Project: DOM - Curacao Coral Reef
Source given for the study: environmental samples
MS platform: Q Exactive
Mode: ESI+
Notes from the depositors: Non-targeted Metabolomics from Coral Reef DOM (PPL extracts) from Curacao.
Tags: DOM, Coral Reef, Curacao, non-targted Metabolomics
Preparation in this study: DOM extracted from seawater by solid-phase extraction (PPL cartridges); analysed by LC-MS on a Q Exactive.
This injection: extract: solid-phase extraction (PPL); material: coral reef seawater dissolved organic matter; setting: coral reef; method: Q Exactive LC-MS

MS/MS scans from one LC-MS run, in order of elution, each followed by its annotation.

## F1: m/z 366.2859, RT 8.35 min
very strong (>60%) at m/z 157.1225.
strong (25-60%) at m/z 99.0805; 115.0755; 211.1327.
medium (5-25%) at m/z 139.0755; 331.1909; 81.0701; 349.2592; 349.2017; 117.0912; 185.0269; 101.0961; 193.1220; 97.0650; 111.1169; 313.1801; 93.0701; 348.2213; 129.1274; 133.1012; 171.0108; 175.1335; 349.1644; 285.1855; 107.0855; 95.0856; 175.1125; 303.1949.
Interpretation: C18H40NO6+; most likely C18H36O6 as [M+NH4]+. No structure assigned. Estimated probability 0.93.
Fragment ions: 81.0701 = C6H9+; 93.0701 = C7H9+; 95.0856 = C7H11+; 97.0650 = C6H9O+; 99.0805 = C6H11O+; 101.0961 = C6H13O+; 107.0855 = C8H11+; 111.1169 = C8H15+; 115.0755 = C6H11O2+; 117.0912 = C6H13O2+; 129.1274 = C8H17O+; 133.1012 = C10H13+; 139.0755 = C8H11O2+; 157.1225 = C9H17O2+; 175.1125 = C12H15O+; 175.1335 = C9H19O3+; 193.1220 = C12H17O2+; 349.2592 = C18H37O6+ loss of NH3

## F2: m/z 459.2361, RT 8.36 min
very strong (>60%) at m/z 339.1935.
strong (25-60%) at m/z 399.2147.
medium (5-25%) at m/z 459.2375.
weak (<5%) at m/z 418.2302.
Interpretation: C24H36NaO7+; most likely C24H36O7 as [M+Na]+. No structure assigned. Estimated probability 0.97.
Candidates for C24H36O7 [M+Na]+, with the chance of each: C=C1CC2OC3C4C(CC(C)C(OC(C)=O)C24)C(C)COC3(C)C(OC(C)=O)CC1O: 8%; CC(=O)OC1(C)CCC(=O)C(C)=CC2OC1C1C(C(C)C)C(O)CC(C)(OC(C)=O)C21 (in silico): 3%; hirsutalin K, C=C1CC2(O)OC(C3C(C(C)C)CCC(C)(OC(C)=O)C32)C(C)(OC(C)=O)CCC1=O: 3%; none of these: 86%
Fragment ions: 339.1935 = C20H28NaO3+; 399.2147 = C22H32NaO5+ loss of C2H4O2; 459.2375 = precursor

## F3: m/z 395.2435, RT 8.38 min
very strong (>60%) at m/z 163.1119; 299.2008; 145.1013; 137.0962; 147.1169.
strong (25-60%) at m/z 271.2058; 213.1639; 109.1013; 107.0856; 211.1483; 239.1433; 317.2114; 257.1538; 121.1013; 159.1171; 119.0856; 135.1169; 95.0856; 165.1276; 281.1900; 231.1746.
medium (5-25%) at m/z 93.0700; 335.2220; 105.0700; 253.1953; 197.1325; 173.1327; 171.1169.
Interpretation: C22H35O6+; most likely C22H34O6 as [M+H]+. No structure assigned. Estimated probability 0.92.
Fragment ions: 93.0700 = C7H9+; 95.0856 = C7H11+; 105.0700 = C8H9+; 107.0856 = C8H11+; 109.1013 = C8H13+; 119.0856 = C9H11+; 121.1013 = C9H13+; 135.1169 = C10H15+; 137.0962 = C9H13O+; 145.1013 = C11H13+; 147.1169 = C11H15+; 159.1171 = C12H15+; 163.1119 = C11H15O+; 165.1276 = C11H17O+; 171.1169 = C13H15+; 173.1327 = C13H17+; 197.1325 = C15H17+; 211.1483 = C16H19+; 213.1639 = C16H21+; 231.1746 = C16H23O+; 253.1953 = C19H25+; 271.2058 = C19H27O+; 281.1900 = C20H25O+; 299.2008 = C20H27O2+ loss of C2H8O4; 317.2114 = C20H29O3+ loss of C2H6O3; 335.2220 = C20H31O4+ loss of C2H4O2

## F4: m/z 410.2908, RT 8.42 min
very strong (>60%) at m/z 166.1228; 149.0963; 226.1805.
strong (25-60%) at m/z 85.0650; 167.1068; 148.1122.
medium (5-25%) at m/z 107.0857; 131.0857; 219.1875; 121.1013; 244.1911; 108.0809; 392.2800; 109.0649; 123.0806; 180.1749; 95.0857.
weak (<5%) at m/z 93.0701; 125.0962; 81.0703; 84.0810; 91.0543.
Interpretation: C23H40NO5+; most likely C23H39NO5 as [M+H]+. No structure assigned. Estimated probability 0.85.
Fragment ions: 85.0650 = C5H9O+; 93.0701 = C7H9+; 95.0857 = C7H11+; 107.0857 = C8H11+; 108.0809 = C7H10N+; 109.0649 = C7H9O+; 121.1013 = C9H13+; 123.0806 = C8H11O+; 125.0962 = C8H13O+; 131.0857 = C10H11+; 148.1122 = C10H14N+; 149.0963 = C10H13O+; 166.1228 = C10H16NO+; 167.1068 = C10H15O2+; 180.1749 = C12H22N+; 226.1805 = C13H24NO2+; 244.1911 = C13H26NO3+; 392.2800 = C23H38NO4+ loss of H2O

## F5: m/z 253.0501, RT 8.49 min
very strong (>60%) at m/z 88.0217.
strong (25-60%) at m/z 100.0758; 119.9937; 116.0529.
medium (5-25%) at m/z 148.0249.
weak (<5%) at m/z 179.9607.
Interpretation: C8H17N2OS3+; most likely C8H16N2OS3 as [M+H]+. No structure assigned. Estimated probability 0.99.
Candidates for C8H16N2OS3 [M+H]+, with the chance of each: CCN(CC)C(=S)SSC(=O)N(C)C (in silico): 7%; CCN(CC)C(=O)SSC(=S)N(C)C (in silico): 6%; none of these: 87%
Fragment ions: 88.0217 = C3H6NS+; 100.0758 = C5H10NO+; 116.0529 = C5H10NS+; 119.9937 = C3H6NS2+; 148.0249 = C5H10NS2+

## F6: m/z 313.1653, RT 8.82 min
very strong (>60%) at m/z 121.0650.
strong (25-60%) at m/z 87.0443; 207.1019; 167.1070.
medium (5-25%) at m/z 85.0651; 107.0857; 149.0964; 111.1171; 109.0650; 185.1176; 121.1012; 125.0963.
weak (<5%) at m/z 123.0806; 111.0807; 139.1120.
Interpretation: C16H25O6+; most likely C16H24O6 as [M+H]+. No structure assigned. Estimated probability 0.93.
Candidates for C16H24O6 [M+H]+, with the chance of each: COc1ccc(CCC(=O)OCCOCCOCCO)cc1 (in silico): 13%; none of these: 87%
Fragment ions: 85.0651 = C5H9O+; 87.0443 = C4H7O2+; 107.0857 = C8H11+; 109.0650 = C7H9O+; 111.1171 = C8H15+; 121.0650 = C8H9O+; 121.1012 = C9H13+; 125.0963 = C8H13O+; 149.0964 = C10H13O+; 167.1070 = C10H15O2+; 185.1176 = C10H17O3+; 207.1019 = C12H15O3+

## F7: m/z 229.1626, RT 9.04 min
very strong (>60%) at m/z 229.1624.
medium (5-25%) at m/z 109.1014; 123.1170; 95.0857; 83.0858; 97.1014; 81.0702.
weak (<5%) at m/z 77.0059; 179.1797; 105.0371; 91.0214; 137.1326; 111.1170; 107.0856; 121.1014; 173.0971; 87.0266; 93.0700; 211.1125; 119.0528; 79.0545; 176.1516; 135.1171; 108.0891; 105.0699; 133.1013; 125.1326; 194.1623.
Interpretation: C13H25OS+; most likely C13H24OS as [M+H]+. No structure assigned. Estimated probability 0.91.
Fragment ions: 77.0059 = C2H5OS+; 79.0545 = C6H7+; 81.0702 = C6H9+; 83.0858 = C6H11+; 87.0266 = C4H7S+; 91.0214 = C3H7OS+; 93.0700 = C7H9+; 95.0857 = C7H11+; 97.1014 = C7H13+; 105.0371 = C4H9OS+; 105.0699 = C8H9+; 107.0856 = C8H11+; 109.1014 = C8H13+; 111.1170 = C8H15+; 119.0528 = C5H11OS+; 121.1014 = C9H13+; 123.1170 = C9H15+; 125.1326 = C9H17+; 133.1013 = C10H13+ loss of C3H12OS; 135.1171 = C10H15+ loss of C3H10OS; 137.1326 = C10H17+ loss of C3H8OS; 179.1797 = C13H23+ loss of H2OS; 229.1624 = precursor

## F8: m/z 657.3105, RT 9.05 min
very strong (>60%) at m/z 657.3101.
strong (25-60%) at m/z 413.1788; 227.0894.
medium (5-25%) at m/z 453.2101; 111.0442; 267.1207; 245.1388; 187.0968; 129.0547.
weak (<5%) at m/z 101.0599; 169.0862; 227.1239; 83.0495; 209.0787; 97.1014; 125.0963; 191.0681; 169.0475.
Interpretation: C30H50NaO14+; most likely C30H50O14 as [M+Na]+. No structure assigned. Estimated probability 0.96.
Fragment ions: 83.0495 = C5H7O+; 97.1014 = C7H13+; 101.0599 = C5H9O2+; 111.0442 = C6H7O2+; 125.0963 = C8H13O+; 129.0547 = C6H9O3+; 169.0475 = C6H10NaO4+; 169.0862 = C9H13O3+; 187.0968 = C9H15O4+; 191.0681 = C9H12NaO3+; 209.0787 = C9H14NaO4+; 227.0894 = C9H16NaO5+; 245.1388 = C12H21O5+; 267.1207 = C12H20NaO5+; 413.1788 = C18H30NaO9+; 453.2101 = C21H34NaO9+; 657.3101 = precursor

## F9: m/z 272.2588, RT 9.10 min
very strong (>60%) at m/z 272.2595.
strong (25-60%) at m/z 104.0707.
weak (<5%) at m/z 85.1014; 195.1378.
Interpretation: The ion is C16H34NO2+. Estimated probability 1.00.
Candidates for C16H33NO2 [M+H]+, with the chance of each: 2-(Dodecyldimethylammonio)acetate, CCCCCCCCCCCC[N+](C)(C)CC(=O)[O-]: 40%; none of these: 60%
Fragment ions: 85.1014 = C6H13+; 104.0707 = C4H10NO2+; 272.2595 = precursor

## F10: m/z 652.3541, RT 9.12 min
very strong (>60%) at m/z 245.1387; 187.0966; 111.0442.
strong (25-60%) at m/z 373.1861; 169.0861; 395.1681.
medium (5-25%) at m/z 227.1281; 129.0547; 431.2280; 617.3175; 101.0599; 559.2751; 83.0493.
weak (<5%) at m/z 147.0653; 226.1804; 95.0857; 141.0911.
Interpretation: C30H54NO14+; most likely C30H50O14 as [M+NH4]+. No structure assigned. Estimated probability 0.92.
Fragment ions: 83.0493 = C5H7O+; 101.0599 = C5H9O2+; 111.0442 = C6H7O2+; 129.0547 = C6H9O3+; 147.0653 = C6H11O4+; 169.0861 = C9H13O3+; 187.0966 = C9H15O4+; 226.1804 = C13H24NO2+; 227.1281 = C12H19O4+; 245.1387 = C12H21O5+; 373.1861 = C18H29O8+; 431.2280 = C21H35O9+; 559.2751 = C27H43O12+ loss of C3H11NO2; 617.3175 = C30H49O13+ loss of H2O + NH3

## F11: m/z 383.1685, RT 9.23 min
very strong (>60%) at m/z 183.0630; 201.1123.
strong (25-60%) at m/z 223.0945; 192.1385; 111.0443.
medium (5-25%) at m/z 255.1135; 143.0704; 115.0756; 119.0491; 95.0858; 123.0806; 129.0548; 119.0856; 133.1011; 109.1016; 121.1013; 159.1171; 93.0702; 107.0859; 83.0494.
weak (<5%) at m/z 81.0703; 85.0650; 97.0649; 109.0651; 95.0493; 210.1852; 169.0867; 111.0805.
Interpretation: C17H28NaO8+; most likely C17H28O8 as [M+Na]+. No structure assigned. Estimated probability 0.94.
Fragment ions: 81.0703 = C6H9+; 83.0494 = C5H7O+; 85.0650 = C5H9O+; 93.0702 = C7H9+; 95.0493 = C6H7O+; 95.0858 = C7H11+; 97.0649 = C6H9O+; 107.0859 = C8H11+; 109.0651 = C7H9O+; 109.1016 = C8H13+; 111.0443 = C6H7O2+; 115.0756 = C6H11O2+; 119.0491 = C8H7O+; 119.0856 = C9H11+; 121.1013 = C9H13+; 123.0806 = C8H11O+; 129.0548 = C6H9O3+; 133.1011 = C10H13+; 143.0704 = C7H11O3+; 159.1171 = C12H15+; 183.0630 = C7H12NaO4+; 201.1123 = C10H17O4+; 223.0945 = C10H16NaO4+

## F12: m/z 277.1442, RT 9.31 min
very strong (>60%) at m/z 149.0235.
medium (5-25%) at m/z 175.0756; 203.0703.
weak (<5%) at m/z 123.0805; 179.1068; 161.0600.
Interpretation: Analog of Dibutyl phthalate (CCCCOC(=O)c1ccccc1C(=O)OCCCC); mass difference -2.0157, -H2. Likely C16H20O4, observed as [M+H]+. The link is tentative.
Fragment ions: 149.0235 = C8H5O3+; 203.0703 = C12H11O3+ loss of C4H10O

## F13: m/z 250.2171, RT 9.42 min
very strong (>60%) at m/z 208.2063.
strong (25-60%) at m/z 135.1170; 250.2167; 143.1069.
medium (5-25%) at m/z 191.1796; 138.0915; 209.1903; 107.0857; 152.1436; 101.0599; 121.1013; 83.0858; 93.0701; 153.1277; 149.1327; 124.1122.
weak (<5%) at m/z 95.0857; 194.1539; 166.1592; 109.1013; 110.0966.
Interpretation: The ion is C16H28NO+. Estimated probability 0.99.
Fragment ions: 83.0858 = C6H11+; 93.0701 = C7H9+; 95.0857 = C7H11+; 107.0857 = C8H11+; 121.1013 = C9H13+; 124.1122 = C8H14N+; 135.1170 = C10H15+; 138.0915 = C8H12NO+; 149.1327 = C11H17+; 152.1436 = C10H18N+ loss of C6H10O; 153.1277 = C10H17O+ loss of C6H11N; 166.1592 = C11H20N+ loss of C5H8O; 191.1796 = C14H23+ loss of C2H5NO; 194.1539 = C12H20NO+ loss of C4H8; 208.2063 = C14H26N+ loss of C2H2O; 209.1903 = C14H25O+ loss of C2H3N; 250.2167 = precursor

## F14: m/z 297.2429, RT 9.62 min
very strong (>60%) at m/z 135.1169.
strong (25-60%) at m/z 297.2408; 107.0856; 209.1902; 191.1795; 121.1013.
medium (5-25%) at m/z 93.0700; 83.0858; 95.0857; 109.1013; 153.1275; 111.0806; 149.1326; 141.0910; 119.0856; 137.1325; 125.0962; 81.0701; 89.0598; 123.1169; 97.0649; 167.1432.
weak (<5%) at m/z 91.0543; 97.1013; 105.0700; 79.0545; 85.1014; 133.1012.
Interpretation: No confident match or formula.

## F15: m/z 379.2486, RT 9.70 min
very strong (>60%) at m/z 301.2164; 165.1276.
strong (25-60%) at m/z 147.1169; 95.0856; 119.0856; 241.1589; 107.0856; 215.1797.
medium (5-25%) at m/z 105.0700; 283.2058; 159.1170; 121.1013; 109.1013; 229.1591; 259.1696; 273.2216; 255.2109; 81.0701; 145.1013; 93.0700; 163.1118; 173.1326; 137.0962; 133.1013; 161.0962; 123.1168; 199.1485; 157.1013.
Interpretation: C22H35O5+; most likely C22H34O5 as [M+H]+. No structure assigned. Estimated probability 0.90.
Fragment ions: 81.0701 = C6H9+; 93.0700 = C7H9+; 95.0856 = C7H11+; 105.0700 = C8H9+; 107.0856 = C8H11+; 109.1013 = C8H13+; 119.0856 = C9H11+; 121.1013 = C9H13+; 123.1168 = C9H15+; 133.1013 = C10H13+; 137.0962 = C9H13O+; 145.1013 = C11H13+; 147.1169 = C11H15+; 157.1013 = C12H13+; 159.1170 = C12H15+; 161.0962 = C11H13O+; 163.1118 = C11H15O+; 165.1276 = C11H17O+; 173.1326 = C13H17+; 199.1485 = C15H19+; 215.1797 = C16H23+; 229.1591 = C16H21O+; 255.2109 = C19H27+; 259.1696 = C17H23O2+; 273.2216 = C19H29O+; 283.2058 = C20H27O+ loss of C2H8O4; 301.2164 = C20H29O2+ loss of C2H6O3

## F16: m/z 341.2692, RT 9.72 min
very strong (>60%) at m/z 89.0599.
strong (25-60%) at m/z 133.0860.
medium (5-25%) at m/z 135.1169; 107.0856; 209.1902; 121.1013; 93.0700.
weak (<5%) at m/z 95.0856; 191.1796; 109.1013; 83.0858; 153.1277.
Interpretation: C20H37O4+; most likely C20H36O4 as [M+H]+. No structure assigned. Estimated probability 0.76.
Fragment ions: 93.0700 = C7H9+; 95.0856 = C7H11+; 107.0856 = C8H11+; 121.1013 = C9H13+; 135.1169 = C10H15+; 191.1796 = C14H23+; 209.1902 = C14H25O+

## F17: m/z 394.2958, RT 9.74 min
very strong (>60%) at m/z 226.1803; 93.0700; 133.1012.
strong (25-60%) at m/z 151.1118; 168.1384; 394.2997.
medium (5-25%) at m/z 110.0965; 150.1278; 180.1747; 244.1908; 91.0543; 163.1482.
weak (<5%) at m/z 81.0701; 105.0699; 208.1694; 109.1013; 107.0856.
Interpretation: The ion is C23H40NO4+. Estimated probability 0.97.
Fragment ions: 81.0701 = C6H9+; 91.0543 = C7H7+; 93.0700 = C7H9+; 105.0699 = C8H9+; 110.0965 = C7H12N+; 133.1012 = C10H13+; 150.1278 = C10H16N+; 151.1118 = C10H15O+; 163.1482 = C12H19+; 168.1384 = C10H18NO+; 180.1747 = C12H22N+; 208.1694 = C13H22NO+; 226.1803 = C13H24NO2+; 244.1908 = C13H26NO3+; 394.2997 = precursor

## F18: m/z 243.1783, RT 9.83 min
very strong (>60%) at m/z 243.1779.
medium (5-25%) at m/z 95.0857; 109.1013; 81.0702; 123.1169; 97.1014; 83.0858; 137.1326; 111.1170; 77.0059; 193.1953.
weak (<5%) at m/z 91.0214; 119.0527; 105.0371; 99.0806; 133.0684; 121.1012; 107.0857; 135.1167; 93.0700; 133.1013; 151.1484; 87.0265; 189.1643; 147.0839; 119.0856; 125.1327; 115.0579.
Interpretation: The ion is C14H27OS+. Estimated probability 0.90.
Fragment ions: 77.0059 = C2H5OS+; 81.0702 = C6H9+; 83.0858 = C6H11+; 87.0265 = C4H7S+; 91.0214 = C3H7OS+; 93.0700 = C7H9+; 95.0857 = C7H11+; 97.1014 = C7H13+; 99.0806 = C6H11O+; 105.0371 = C4H9OS+; 107.0857 = C8H11+; 109.1013 = C8H13+; 111.1170 = C8H15+; 115.0579 = C6H11S+; 119.0527 = C5H11OS+; 119.0856 = C9H11+; 121.1012 = C9H13+; 123.1169 = C9H15+; 125.1327 = C9H17+; 133.0684 = C6H13OS+; 133.1013 = C10H13+; 135.1167 = C10H15+; 137.1326 = C10H17+; 147.0839 = C7H15OS+ loss of C7H12; 151.1484 = C11H19+ loss of C3H8OS; 189.1643 = C14H21+ loss of H6OS; 193.1953 = C14H25+ loss of H2OS; 243.1779 = precursor

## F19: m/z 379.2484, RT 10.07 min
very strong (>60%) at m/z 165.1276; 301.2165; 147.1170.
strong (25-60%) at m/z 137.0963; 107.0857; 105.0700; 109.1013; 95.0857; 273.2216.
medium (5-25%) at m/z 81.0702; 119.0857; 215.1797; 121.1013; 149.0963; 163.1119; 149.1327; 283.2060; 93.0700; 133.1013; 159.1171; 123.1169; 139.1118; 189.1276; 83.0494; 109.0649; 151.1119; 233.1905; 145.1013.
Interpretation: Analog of Guanacastepene E (CC(=O)OC1C(=O)C2C3OCC4=C3C(C)(CCC4O)CCC2(C)C1C(C)C); mass difference +2.0157, +H2. That gives C22H34O5 ([M+H]+). The link is tentative.
Fragment ions: 81.0702 = C6H9+; 93.0700 = C7H9+; 95.0857 = C7H11+; 105.0700 = C8H9+; 107.0857 = C8H11+; 109.0649 = C7H9O+; 109.1013 = C8H13+; 119.0857 = C9H11+; 121.1013 = C9H13+; 123.1169 = C9H15+; 133.1013 = C10H13+; 137.0963 = C9H13O+; 145.1013 = C11H13+; 147.1170 = C11H15+; 149.0963 = C10H13O+; 149.1327 = C11H17+; 151.1119 = C10H15O+; 159.1171 = C12H15+; 163.1119 = C11H15O+; 165.1276 = C11H17O+; 189.1276 = C13H17O+; 273.2216 = C19H29O+; 283.2060 = C20H27O+ loss of C2H8O4; 301.2165 = C20H29O2+ loss of C2H6O3

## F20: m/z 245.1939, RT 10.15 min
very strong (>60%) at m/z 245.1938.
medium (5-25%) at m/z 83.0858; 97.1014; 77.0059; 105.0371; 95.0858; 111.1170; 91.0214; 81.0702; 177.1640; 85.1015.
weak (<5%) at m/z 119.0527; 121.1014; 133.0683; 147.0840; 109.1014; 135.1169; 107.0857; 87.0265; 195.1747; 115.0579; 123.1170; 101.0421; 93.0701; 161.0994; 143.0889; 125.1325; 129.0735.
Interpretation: C14H29OS+; most likely C14H28OS as [M+H]+. No structure assigned. Estimated probability 0.88.
Fragment ions: 77.0059 = C2H5OS+; 81.0702 = C6H9+; 83.0858 = C6H11+; 85.1015 = C6H13+; 87.0265 = C4H7S+; 91.0214 = C3H7OS+; 93.0701 = C7H9+; 95.0858 = C7H11+; 97.1014 = C7H13+; 101.0421 = C5H9S+; 105.0371 = C4H9OS+; 107.0857 = C8H11+; 109.1014 = C8H13+; 111.1170 = C8H15+; 115.0579 = C6H11S+; 119.0527 = C5H11OS+; 121.1014 = C9H13+; 123.1170 = C9H15+; 125.1325 = C9H17+; 129.0735 = C7H13S+; 133.0683 = C6H13OS+; 143.0889 = C8H15S+; 147.0840 = C7H15OS+ loss of C7H14; 161.0994 = C8H17OS+ loss of C6H12; 177.1640 = C13H21+ loss of CH8OS; 195.1747 = C13H23O+ loss of CH6S; 245.1938 = precursor
